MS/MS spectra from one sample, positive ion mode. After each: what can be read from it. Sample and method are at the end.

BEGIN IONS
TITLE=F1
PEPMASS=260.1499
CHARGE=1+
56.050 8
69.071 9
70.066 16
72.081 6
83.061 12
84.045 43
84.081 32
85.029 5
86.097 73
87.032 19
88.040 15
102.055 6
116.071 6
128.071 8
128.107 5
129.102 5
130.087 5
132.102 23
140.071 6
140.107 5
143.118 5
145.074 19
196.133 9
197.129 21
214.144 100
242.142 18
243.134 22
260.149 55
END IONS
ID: The ion is C12H22NO5+. Class: Carboxylic acids and derivatives. Confidence 0.98. Retention time: 2.1 min. Energy setting: 40.
Peaks:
- m/z 56.050 C3H6N+
- m/z 69.071 C5H9+
- m/z 70.066 C4H8N+
- m/z 72.081 C4H10N+
- m/z 84.045 C4H6NO+
- m/z 84.081 C5H10N+
- m/z 85.029 C4H5O2+
- m/z 86.097 C5H12N+
- m/z 88.040 C3H6NO2+
- m/z 102.055 C4H8NO2+
- m/z 116.071 C5H10NO2+
- m/z 128.071 C6H10NO2+
- m/z 128.107 C7H14NO+
- m/z 130.087 C6H12NO2+
- m/z 132.102 C6H14NO2+
- m/z 140.071 C7H10NO2+
- m/z 140.107 C8H14NO+
- m/z 214.144 C11H20NO3+
- m/z 260.149 C12H22NO5+ precursor

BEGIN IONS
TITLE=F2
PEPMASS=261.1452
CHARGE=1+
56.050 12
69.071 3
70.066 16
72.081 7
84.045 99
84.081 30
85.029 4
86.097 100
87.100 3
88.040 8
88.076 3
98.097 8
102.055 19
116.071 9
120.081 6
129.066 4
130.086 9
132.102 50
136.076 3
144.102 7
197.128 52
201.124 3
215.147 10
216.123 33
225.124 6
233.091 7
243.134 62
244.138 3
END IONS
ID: Likely formula C11H20N2O5 ([M+H]+, ion C11H21N2O5+). Class: Carboxylic acids and derivatives. Confidence 0.94. Retention time: 2.1 min. Energy setting: 40.
Peaks:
- m/z 56.050 C3H6N+
- m/z 70.066 C4H8N+
- m/z 72.081 C4H10N+
- m/z 84.045 C4H6NO+
- m/z 84.081 C5H10N+
- m/z 85.029 C4H5O2+
- m/z 86.097 C5H12N+
- m/z 88.040 C3H6NO2+
- m/z 98.097 C6H12N+
- m/z 102.055 C4H8NO2+
- m/z 116.071 C5H10NO2+
- m/z 120.081 C8H10N+
- m/z 129.066 C5H9N2O2+
- m/z 130.086 C6H12NO2+
- m/z 132.102 C6H14NO2+
- m/z 144.102 C7H14NO2+
- m/z 197.128 C10H17N2O2+
- m/z 216.123 C10H18NO4+
- m/z 225.124 C11H17N2O3+
- m/z 243.134 C11H19N2O4+
Ranked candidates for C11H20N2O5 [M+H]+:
- 43% glutamylisoleucine, CCC(C)C(NC(=O)C(N)CCC(=O)O)C(=O)O
- 3% Glu-Leu, CC(C)CC(NC(=O)C(N)CCC(=O)O)C(=O)O
- 3% gamma-Glu-Ile, CCC(C)C(NC(=O)CCC(N)C(=O)O)C(=O)O
- 51% something else

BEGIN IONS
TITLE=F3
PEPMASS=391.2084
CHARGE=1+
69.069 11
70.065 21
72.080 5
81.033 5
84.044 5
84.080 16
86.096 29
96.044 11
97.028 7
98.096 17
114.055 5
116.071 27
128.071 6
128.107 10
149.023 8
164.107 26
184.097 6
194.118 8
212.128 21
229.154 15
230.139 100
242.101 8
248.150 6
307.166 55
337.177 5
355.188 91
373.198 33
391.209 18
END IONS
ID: Likely formula C17H30N2O8 ([M+H]+, ion C17H31N2O8+). Class: Carboxylic acids and derivatives. Confidence 0.96. Retention time: 2.1 min. Energy setting: 40.
Peaks:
- m/z 69.069 C5H9+
- m/z 70.065 C4H8N+
- m/z 72.080 C4H10N+
- m/z 81.033 C5H5O+
- m/z 84.044 C4H6NO+
- m/z 84.080 C5H10N+
- m/z 114.055 C5H8NO2+
- m/z 116.071 C5H10NO2+
- m/z 128.071 C6H10NO2+
- m/z 128.107 C7H14NO+
- m/z 149.023 C8H5O3+
- m/z 164.107 C10H14NO+
- m/z 184.097 C9H14NO3+
- m/z 194.118 C11H16NO2+
- m/z 230.139 C11H20NO4+
- m/z 248.150 C11H22NO5+
- m/z 307.166 C16H23N2O4+
- m/z 337.177 C17H25N2O5+
- m/z 355.188 C17H27N2O6+
- m/z 373.198 C17H29N2O7+
- m/z 391.209 C17H31N2O8+ precursor
Ranked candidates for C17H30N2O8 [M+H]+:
- 15% CC(C)CC(NCC(=O)C(O)C(O)C(O)CO)C(=O)N1CCCC1C(=O)O (in silico)
- 85% something else

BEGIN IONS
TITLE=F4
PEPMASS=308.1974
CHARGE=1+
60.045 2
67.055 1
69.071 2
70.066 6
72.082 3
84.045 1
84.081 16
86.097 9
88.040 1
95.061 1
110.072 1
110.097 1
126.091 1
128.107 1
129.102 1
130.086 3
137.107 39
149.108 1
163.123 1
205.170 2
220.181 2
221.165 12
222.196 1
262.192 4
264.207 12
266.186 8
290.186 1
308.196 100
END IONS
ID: Unknown. Retention time: 2.1 min. Energy setting: 40.

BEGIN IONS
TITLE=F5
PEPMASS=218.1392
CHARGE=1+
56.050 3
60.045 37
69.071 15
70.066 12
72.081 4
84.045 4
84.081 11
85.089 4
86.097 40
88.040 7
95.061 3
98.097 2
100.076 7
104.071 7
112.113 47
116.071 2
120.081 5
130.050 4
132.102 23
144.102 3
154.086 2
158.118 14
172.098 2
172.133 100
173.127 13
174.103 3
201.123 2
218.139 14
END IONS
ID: The ion is C10H20NO4+. Class: Carboxylic acids and derivatives. Confidence 1.00. Retention time: 2.1 min. Energy setting: 40.
Peaks:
- m/z 60.045 C2H6NO+
- m/z 69.071 C5H9+
- m/z 70.066 C4H8N+
- m/z 84.045 C4H6NO+
- m/z 84.081 C5H10N+
- m/z 86.097 C5H12N+
- m/z 88.040 C3H6NO2+
- m/z 100.076 C5H10NO+
- m/z 104.071 C4H10NO2+
- m/z 112.113 C7H14N+
- m/z 120.081 C8H10N+
- m/z 132.102 C6H14NO2+
- m/z 158.118 C8H16NO2+
- m/z 172.133 C9H18NO2+
- m/z 218.139 C10H20NO4+ precursor

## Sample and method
Source: Mus musculus
Mass spectrometer: ABI Sciex 5600 TripleTOF
Preparation in this study: Feces thawed on ice, homogenized in methanol/water (80:20), centrifuged, filtered; reversed-phase UPLC BEH C18 with ABI Sciex 5600 TripleTOF.
Treatment: ovariectomy plus saline injection
Material: Feces
Sample: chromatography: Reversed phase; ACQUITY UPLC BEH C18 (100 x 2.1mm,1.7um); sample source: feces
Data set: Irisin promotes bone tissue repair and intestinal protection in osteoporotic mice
